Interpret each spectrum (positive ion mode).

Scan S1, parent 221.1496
major, >25%: m/z 72.0813 [C4H10N+ loss of C5H11NO4] 168.1017 [C9H14NO2+ loss of 2 H2O + NH3] 186.1120 [C9H16NO3+ loss of H2O + NH3]
minor, <25%: m/z 84.0806 [C5H10N+ loss of C4H11NO4] 110.0657 112.0763 [C6H10NO+ loss of C3H11NO3] 114.0915 [C6H12NO+ loss of C3H9NO3] 126.0916 [C7H12NO+ loss of C2H9NO3] 142.0855 [C7H12NO2+ loss of C2H9NO2] 144.1015 [C7H14NO2+ loss of C2H7NO2] 144.9823 150.0904 [C9H12NO+ loss of H9NO3] 162.9927 187.1183 204.1234 [C9H18NO4+ loss of NH3] 218.9817 221.1516 [precursor]
Best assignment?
C9H21N2O4+; most likely C9H20N2O4 as [M+H]+. No structure assigned. RT 0.2 min.
Candidates for C9H20N2O4 [M+H]+, with the chance of each: 0.18 NCCCCNCC(=O)C(O)C(O)CO (in silico) | 0.82 something else

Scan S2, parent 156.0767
major, >25%: m/z 83.0608 [C4H7N2+ loss of C2H3NO2] 93.0452 [C5H5N2+ loss of CH5NO2] 110.0707 [C5H8N3+ histidine immonium]
minor, <25%: m/z 81.0444 [C4H5N2+ loss of C2H5NO2] 82.0523 84.0633 95.0620 111.0723
Identity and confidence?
[M+H]+ of histidine (C6H9N3O2); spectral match. NC(Cc1c[nH]cn1)C(=O)O. RT 0.2 min.

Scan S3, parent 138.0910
major, >25%: m/z 91.0540 [C7H7+ loss of CH5NO] 103.0540 [C8H7+ loss of H2O + NH3] 110.0352 119.0351 121.0646 [C8H9O+ loss of NH3]
minor, <25%: m/z 77.0383 [C6H5+ loss of C2H7NO] 82.0396 92.0248 92.0580 93.0701 [C7H9+ loss of CH3NO] 94.0418 95.0488 [C6H7O+ loss of C2H5N] 104.0579 105.0451 122.0661
Which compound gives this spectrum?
C8H11NO, [M+H]+: Tyramine or an isomer (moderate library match). NCCc1ccc(O)cc1. RT 0.4 min.

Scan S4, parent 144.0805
major, >25%: m/z 115.0540 [C9H7+ loss of CH3N] 117.0605 144.0806 [precursor]
minor, <25%: m/z 89.0402 90.0446 91.0545 [C7H7+ loss of C3H3N] 102.0489 103.0552 116.0593 118.0651 127.0533 [C10H7+ loss of NH3] 128.0523 142.0629
Best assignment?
Composition C10H10N+; not identified further. RT 1.3 min.

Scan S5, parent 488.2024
major, >25%: m/z 471.1781 [C21H28FN2O9+ loss of NH3]
minor, <25%: m/z 154.0493 [C7H8NO3+] 330.1412 352.0794 [C11H15FN3O9+ loss of C10H16] 354.1327 [C20H20NO5+ loss of CH11FN2O4] 380.1208 382.1243 383.1149 [C18H20FO8+ loss of C3H11N3O] 425.1670 426.0840 426.1243 453.1701 472.1737 [C20H27FN3O9+ loss of CH4] 473.1824
Best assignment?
Precursor ion composition C21H31FN3O9+; no structure assigned. RT 2.7 min.

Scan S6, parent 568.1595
major, >25%: m/z 471.1752 [C24H27N2O8+ loss of H3NO3S] 472.1797 551.1327 [C24H27N2O11S+ loss of NH3] 552.1378
minor, <25%: m/z 154.0493 [C7H8NO3+] 330.1345 [C18H20NO5+] 382.1282 383.0999 [C14H23O10S+ loss of C10H7N3O] 398.1234 425.1728 426.1176 427.1269 453.1664 506.0761 553.1340
Annotation?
Composition C24H30N3O11S+; not identified further. RT 2.8 min.

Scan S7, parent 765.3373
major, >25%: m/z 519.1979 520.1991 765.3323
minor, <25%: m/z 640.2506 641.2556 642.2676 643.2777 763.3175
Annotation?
Unknown. RT 4.0 min.

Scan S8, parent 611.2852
major, >25%: m/z 365.1474 [C19H22N2NaO4+] 366.1511 611.2843 [precursor]
minor, <25%: m/z 202.0814 [C7H12N3O4+] 313.1499 [C13H21N4O5+] 321.1568 322.1592 [C24H20N+] 343.1630 [C17H24N2NaO4+] 488.2173 490.2289 [C26H33N3NaO5+ loss of C7H7NO]
Best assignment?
C33H40N4NaO6+; most likely C33H40N4O6 as [M+Na]+. No structure assigned. RT 4.2 min.
Candidates for C33H40N4O6 [M+Na]+, with the chance of each: 0.42 C=CC1=C(C)C(CC2=NC(=Cc3[nH]c(CC4NC(=O)C(C)=C4CC)c(C)c3CCC(=O)O)C(CCC(=O)O)=C2C)NC1=O | 0.58 something else

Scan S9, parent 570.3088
major, >25%: m/z 255.2130 [C16H31S+] 353.1784 [C19H29O4S+] 394.3126 [C24H44NOS+ loss of C5H4O7] 412.3213 [C27H42NO2+ loss of C2H6O6S] 430.3318 [C27H44NO3+ loss of C2H4O5S] 510.2867 [C27H44NO6S+ loss of C2H4O2] 511.2944 [C27H45NO6S+•] 570.3085 [precursor]
minor, <25%: m/z 121.0645 [C8H9O+] 161.1337 365.2842 [C26H37O+] 413.3248 454.3292 [C26H46O6+•] 463.2498 [C26H39O5S+ loss of C3H9NO3] 464.2523 472.3431 [C29H46NO4+ loss of H2O4S] 490.3532 [C29H48NO5+ loss of SO3] 492.2811
What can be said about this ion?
C29H48NO8S+; most likely C29H47NO8S as [M+H]+. No structure assigned. Likely class: Steroids and steroid derivatives. RT 4.2 min.

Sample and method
Species: Homo sapiens
Mass spectrometer: impact
Clinical group: Crohn's disease
Treatment: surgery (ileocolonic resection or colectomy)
Material: feces
Data set: SEED Grants - IBD Fecal
Repository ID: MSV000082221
